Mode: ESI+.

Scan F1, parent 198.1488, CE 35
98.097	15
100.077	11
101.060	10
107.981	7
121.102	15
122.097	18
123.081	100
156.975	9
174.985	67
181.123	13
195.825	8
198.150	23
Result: Composition C11H20NO2+; not identified further. (p = 0.99). It comes off at 1369 s.
Peaks: 98.097 C6H12N+ (loss of C5H8O2); 100.077 C5H10NO+ (loss of C6H10O); 101.060 C5H9O2+ (loss of C6H11N); 121.102 C9H13+ (loss of C2H7NO2); 122.097 C8H12N+ (loss of C3H8O2); 123.081 C8H11O+ (loss of C3H9NO); 181.123 C11H17O2+ (loss of NH3); 198.150 precursor

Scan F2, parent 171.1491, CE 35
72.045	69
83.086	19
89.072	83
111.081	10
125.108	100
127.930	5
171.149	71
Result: Likely formula C9H18N2O ([M+H]+, ion C9H19N2O+). (p = 0.96). It comes off at 1381 s.
Candidates for C9H18N2O [M+H]+, with the chance of each: 3-Cyclohexyl-1,1-dimethylurea, CN(C)C(=O)NC1CCCCC1 33%; none of these 67%
Peaks: 72.045 C3H6NO+ (loss of C6H13N); 83.086 C6H11+ (loss of C3H8N2O); 89.072 C3H9N2O+ (loss of C6H10); 111.081 C7H11O+ (loss of C2H8N2); 125.108 C7H13N2+ (loss of C2H6O); 171.149 precursor

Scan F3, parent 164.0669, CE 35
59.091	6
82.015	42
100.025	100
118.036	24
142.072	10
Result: No annotation. It comes off at 1383 s.

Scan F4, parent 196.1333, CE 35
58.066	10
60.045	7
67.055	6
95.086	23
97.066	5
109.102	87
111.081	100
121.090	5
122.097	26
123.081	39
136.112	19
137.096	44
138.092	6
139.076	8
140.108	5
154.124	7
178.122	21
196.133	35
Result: Composition C11H18NO2+; not identified further. (p = 0.98). It comes off at 1388 s.
Peaks: 58.066 C3H8N+ (loss of C8H10O2); 60.045 C2H6NO+ (loss of C9H12O); 67.055 C5H7+ (loss of C6H11NO2); 95.086 C7H11+ (loss of C4H7NO2); 97.066 C6H9O+ (loss of C5H9NO); 109.102 C8H13+ (loss of C3H5NO2); 111.081 C7H11O+ (loss of C4H7NO); 122.097 C8H12N+ (loss of C3H6O2); 123.081 C8H11O+ (loss of C3H7NO); 136.112 C9H14N+ (loss of C2H4O2); 137.096 C9H13O+ (loss of C2H5NO); 138.092 C8H12NO+ (loss of C3H6O); 139.076 C8H11O2+ (loss of C3H7N); 140.108 C8H14NO+ (loss of C3H4O); 154.124 C9H16NO+ (loss of C2H2O); 178.122 C11H16NO+ (loss of H2O); 196.133 precursor

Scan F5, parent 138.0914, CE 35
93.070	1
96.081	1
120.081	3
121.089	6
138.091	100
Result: Composition C8H12NO+; not identified further. (p = 1.00). It comes off at 1393 s.
Peaks: 93.070 C7H9+ (loss of CH3NO); 96.081 C6H10N+ (loss of C2H2O); 120.081 C8H10N+ (loss of H2O); 138.091 precursor

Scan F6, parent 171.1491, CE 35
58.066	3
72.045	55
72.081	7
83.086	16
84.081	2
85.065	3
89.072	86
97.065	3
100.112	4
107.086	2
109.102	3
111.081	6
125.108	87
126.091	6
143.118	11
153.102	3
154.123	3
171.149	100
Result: Likely formula C9H18N2O ([M+H]+, ion C9H19N2O+). (p = 0.85). It comes off at 1402 s.
Peaks: 72.045 C3H6NO+ (loss of C6H13N); 72.081 C4H10N+ (loss of C5H9NO); 83.086 C6H11+ (loss of C3H8N2O); 89.072 C3H9N2O+ (loss of C6H10); 100.112 C6H14N+ (loss of C3H5NO); 111.081 C7H11O+ (loss of C2H8N2); 125.108 C7H13N2+ (loss of C2H6O); 126.091 C7H12NO+ (loss of C2H7N); 143.118 C7H15N2O+ (loss of C2H4); 171.149 precursor

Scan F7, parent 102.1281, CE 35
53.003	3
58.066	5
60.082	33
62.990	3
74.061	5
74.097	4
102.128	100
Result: Composition C6H16N+; not identified further. Class: Organonitrogen compounds. (p = 1.00). It comes off at 1402 s.
Peaks: 58.066 C3H8N+ (loss of C3H8); 60.082 C3H10N+ (loss of C3H6); 74.097 C4H12N+ (loss of C2H4); 102.128 precursor

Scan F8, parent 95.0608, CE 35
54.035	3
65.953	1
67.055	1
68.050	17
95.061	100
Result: Likely formula C5H6N2 ([M+H]+, ion C5H7N2+). (p = 0.92). It comes off at 1404 s.
Candidates for C5H6N2 [M+H]+, with the chance of each: Glutaronitrile, N#CCCCC#N 7%; 2-methylpyrazine, Cc1cnccn1 7%; none of these 86%
Peaks: 54.035 C3H4N+ (loss of C2H3N); 68.050 C4H6N+ (loss of HCN); 95.061 precursor

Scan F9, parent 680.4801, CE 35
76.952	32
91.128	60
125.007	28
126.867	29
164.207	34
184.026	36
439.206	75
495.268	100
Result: No annotation. It comes off at 1406 s.

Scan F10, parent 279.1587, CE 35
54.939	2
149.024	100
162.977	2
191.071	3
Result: Composition C16H23O4+; not identified further. Class: Benzene and substituted derivatives. (p = 0.92). It comes off at 1408 s.
Candidates for C16H22O4 [M+H]+, with the chance of each: Dibutyl phthalate, CCCCOC(=O)c1ccccc1C(=O)OCCCC 30%; Diisobutyl phthalate, CC(C)COC(=O)c1ccccc1C(=O)OCC(C)C 5%; Octyl hydrogen phthalate, CCCCCCCCOC(=O)c1ccccc1C(=O)O 4%; none of these 61%
Peaks: 149.024 C8H5O3+ (loss of C8H18O)

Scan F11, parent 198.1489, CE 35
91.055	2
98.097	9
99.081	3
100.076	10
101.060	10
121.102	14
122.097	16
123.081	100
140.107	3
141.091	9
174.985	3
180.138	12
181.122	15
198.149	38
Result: Composition C11H20NO2+; not identified further. (p = 1.00). It comes off at 1411 s.
Peaks: 98.097 C6H12N+ (loss of C5H8O2); 100.076 C5H10NO+ (loss of C6H10O); 101.060 C5H9O2+ (loss of C6H11N); 121.102 C9H13+ (loss of C2H7NO2); 122.097 C8H12N+ (loss of C3H8O2); 123.081 C8H11O+ (loss of C3H9NO); 141.091 C8H13O2+ (loss of C3H7N); 180.138 C11H18NO+ (loss of H2O); 181.122 C11H17O2+ (loss of NH3); 198.149 precursor

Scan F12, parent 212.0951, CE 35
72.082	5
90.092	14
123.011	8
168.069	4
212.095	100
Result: Composition C7H18NO4S+; not identified further. Class: Organic sulfonic acids and derivatives. (p = 1.00). It comes off at 1413 s.
Candidates for C7H17NO4S [M+H]+, with the chance of each: C[N+](C)(CCO)CCCS(=O)(=O)[O-] 30%; none of these 70%
Peaks: 72.082 C4H10N+ (loss of C3H8O4S); 90.092 C4H12NO+ (loss of C3H6O3S); 123.011 C3H7O3S+ (loss of C4H11NO); 168.069 C5H14NO3S+ (loss of C2H4O); 212.095 precursor

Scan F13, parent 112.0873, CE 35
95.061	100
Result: Histamine, NCCc1c[nH]cn1 or a close isomer (C5H9N3, [M+H]+). Class: Organonitrogen compounds. (p = 0.93). It comes off at 1413 s.
Candidates for C5H9N3 [M+H]+, with the chance of each: Histamine, NCCc1c[nH]cn1 48%; none of these 52%
Peaks: 95.061 C5H7N2+ (loss of NH3)

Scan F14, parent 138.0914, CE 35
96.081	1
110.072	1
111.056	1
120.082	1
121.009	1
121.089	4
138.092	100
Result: Composition C8H12NO+; not identified further. (p = 1.00). It comes off at 1415 s.
Peaks: 96.081 C6H10N+ (loss of C2H2O); 120.082 C8H10N+ (loss of H2O); 138.092 precursor

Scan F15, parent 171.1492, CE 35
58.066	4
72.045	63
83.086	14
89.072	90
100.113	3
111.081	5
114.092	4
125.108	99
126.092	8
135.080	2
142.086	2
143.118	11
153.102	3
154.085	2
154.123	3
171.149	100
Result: Likely formula C9H18N2O ([M+H]+, ion C9H19N2O+). (p = 0.86). It comes off at 1425 s.
Peaks: 72.045 C3H6NO+ (loss of C6H13N); 83.086 C6H11+ (loss of C3H8N2O); 89.072 C3H9N2O+ (loss of C6H10); 111.081 C7H11O+ (loss of C2H8N2); 114.092 C6H12NO+ (loss of C3H7N); 125.108 C7H13N2+ (loss of C2H6O); 126.092 C7H12NO+ (loss of C2H7N); 143.118 C7H15N2O+ (loss of C2H4); 171.149 precursor

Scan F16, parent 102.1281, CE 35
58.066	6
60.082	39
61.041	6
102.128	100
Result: Composition C6H16N+; not identified further. Class: Organonitrogen compounds. (p = 1.00). It comes off at 1425 s.
Peaks: 58.066 C3H8N+ (loss of C3H8); 60.082 C3H10N+ (loss of C3H6); 102.128 precursor

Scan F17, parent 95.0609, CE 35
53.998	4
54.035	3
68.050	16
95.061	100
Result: Likely formula C5H6N2 ([M+H]+, ion C5H7N2+). (p = 0.90). It comes off at 1427 s.
Candidates for C5H6N2 [M+H]+, with the chance of each: 2-methylpyrazine, Cc1cnccn1 31%; none of these 69%
Peaks: 54.035 C3H4N+ (loss of C2H3N); 68.050 C4H6N+ (loss of HCN); 95.061 precursor

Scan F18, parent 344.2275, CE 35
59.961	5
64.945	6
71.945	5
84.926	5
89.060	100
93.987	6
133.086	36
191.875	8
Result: Not annotated. It comes off at 1430 s.

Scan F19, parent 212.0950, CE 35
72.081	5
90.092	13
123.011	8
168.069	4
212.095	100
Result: Composition C7H18NO4S+; not identified further. Class: Organic sulfonic acids and derivatives. (p = 1.00). It comes off at 1434 s.
Candidates for C7H17NO4S [M+H]+, with the chance of each: C[N+](C)(CCO)CCCS(=O)(=O)[O-] 30%; none of these 70%
Peaks: 72.081 C4H10N+ (loss of C3H8O4S); 90.092 C4H12NO+ (loss of C3H6O3S); 123.011 C3H7O3S+ (loss of C4H11NO); 168.069 C5H14NO3S+ (loss of C2H4O); 212.095 precursor

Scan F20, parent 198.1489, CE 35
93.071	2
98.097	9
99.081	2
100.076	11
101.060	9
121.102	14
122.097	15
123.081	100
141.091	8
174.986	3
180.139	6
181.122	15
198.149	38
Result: Composition C11H20NO2+; not identified further. (p = 1.00). It comes off at 1434 s.
Peaks: 98.097 C6H12N+ (loss of C5H8O2); 100.076 C5H10NO+ (loss of C6H10O); 101.060 C5H9O2+ (loss of C6H11N); 121.102 C9H13+ (loss of C2H7NO2); 122.097 C8H12N+ (loss of C3H8O2); 123.081 C8H11O+ (loss of C3H9NO); 141.091 C8H13O2+ (loss of C3H7N); 180.139 C11H18NO+ (loss of H2O); 181.122 C11H17O2+ (loss of NH3); 198.149 precursor

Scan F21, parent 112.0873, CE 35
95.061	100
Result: Histamine, NCCc1c[nH]cn1 or a close isomer (C5H9N3, [M+H]+). Class: Organonitrogen compounds. (p = 0.93). It comes off at 1436 s.
Candidates for C5H9N3 [M+H]+, with the chance of each: Histamine, NCCc1c[nH]cn1 48%; none of these 52%
Peaks: 95.061 C5H7N2+ (loss of NH3)

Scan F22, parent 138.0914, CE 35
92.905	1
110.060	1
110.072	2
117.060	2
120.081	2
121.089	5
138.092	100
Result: Composition C8H12NO+; not identified further. (p = 0.98). It comes off at 1437 s.
Candidates for C8H12NO [M]+, with the chance of each: 2-ethyl-1-hydroxy-5-methylpyridin-1-ium, CCc1ccc(C)c[n+]1O 10%; CCc1ccc(C)[n+](O)c1 (in silico) 7%; 1-hydroxy-2,3,6-trimethylpyridin-1-ium, Cc1ccc(C)[n+](O)c1C 3%; none of these 80%
Peaks: 110.060 C6H8NO+ (loss of C2H4); 120.081 C8H10N+ (loss of H2O); 138.092 precursor

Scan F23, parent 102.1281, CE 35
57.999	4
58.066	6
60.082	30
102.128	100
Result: Composition C6H16N+; not identified further. Class: Organonitrogen compounds. (p = 1.00). It comes off at 1448 s.
Peaks: 58.066 C3H8N+ (loss of C3H8); 60.082 C3H10N+ (loss of C3H6); 102.128 precursor

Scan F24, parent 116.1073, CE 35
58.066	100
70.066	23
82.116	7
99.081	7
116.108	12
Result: Composition C6H14NO+; not identified further. (p = 1.00). It comes off at 1450 s.
Peaks: 58.066 C3H8N+ (loss of C3H6O); 70.066 C4H8N+ (loss of C2H6O); 99.081 C6H11O+ (loss of NH3); 116.108 precursor

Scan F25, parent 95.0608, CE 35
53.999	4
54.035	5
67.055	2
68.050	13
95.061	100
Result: Composition C5H7N2+; not identified further. (p = 1.00). It comes off at 1450 s.
Peaks: 54.035 C3H4N+ (loss of C2H3N); 68.050 C4H6N+ (loss of HCN); 95.061 precursor

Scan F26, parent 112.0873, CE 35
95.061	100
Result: Histamine, NCCc1c[nH]cn1 or a close isomer (C5H9N3, [M+H]+). Class: Organonitrogen compounds. (p = 0.93). It comes off at 1457 s.
Candidates for C5H9N3 [M+H]+, with the chance of each: Histamine, NCCc1c[nH]cn1 48%; none of these 52%
Peaks: 95.061 C5H7N2+ (loss of NH3)

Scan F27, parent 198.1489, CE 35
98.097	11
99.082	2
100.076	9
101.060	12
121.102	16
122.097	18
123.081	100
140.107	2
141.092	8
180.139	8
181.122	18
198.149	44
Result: Composition C11H20NO2+; not identified further. (p = 1.00). It comes off at 1457 s.
Peaks: 98.097 C6H12N+ (loss of C5H8O2); 100.076 C5H10NO+ (loss of C6H10O); 101.060 C5H9O2+ (loss of C6H11N); 121.102 C9H13+ (loss of C2H7NO2); 122.097 C8H12N+ (loss of C3H8O2); 123.081 C8H11O+ (loss of C3H9NO); 141.092 C8H13O2+ (loss of C3H7N); 180.139 C11H18NO+ (loss of H2O); 181.122 C11H17O2+ (loss of NH3); 198.149 precursor

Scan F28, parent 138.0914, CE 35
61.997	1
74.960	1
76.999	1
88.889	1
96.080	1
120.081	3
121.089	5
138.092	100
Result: Composition C8H12NO+; not identified further. (p = 1.00). It comes off at 1460 s.
Peaks: 96.080 C6H10N+ (loss of C2H2O); 120.081 C8H10N+ (loss of H2O); 138.092 precursor

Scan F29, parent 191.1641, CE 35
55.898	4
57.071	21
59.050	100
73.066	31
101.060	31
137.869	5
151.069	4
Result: Likely formula C10H22O3 ([M+H]+, ion C10H23O3+). Class: Organooxygen compounds. (p = 0.92). It comes off at 1462 s.
Candidates for C10H22O3 [M+H]+, with the chance of each: 1-(1-butoxypropan-2-yloxy)propan-2-ol, CCCCOCC(C)OCC(C)O 17%; 3-(3-butoxypropoxy)propan-1-ol, CCCCOCCCOCCCO (in silico) 3%; none of these 80%
Peaks: 57.071 C4H9+ (loss of C6H14O3); 59.050 C3H7O+ (loss of C7H16O2); 73.066 C4H9O+ (loss of C6H14O2); 101.060 C5H9O2+ (loss of C5H14O)

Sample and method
Source: Mus musculus
MS platform: Thermo Q Exactive Orbitrap
Preparation in this study: Cells rinsed in ice-cold ammonium acetate, extracted with 80% methanol, dried, resuspended in water/acetonitrile; ZIC-pHILIC HILIC column, Q-Exactive, polarity switching, MS1 resolution 70,000.
Study design: Primary NK cells from human blood and mouse spleen were profiled by metabolomics either freshly isolated or after 3 days of IL-2/IL-15 culture. The design compares naive and cytokine-activated NK cells.
Material: primary NK cells from spleen
Treatment: IL-2 and IL-15 stimulation
Data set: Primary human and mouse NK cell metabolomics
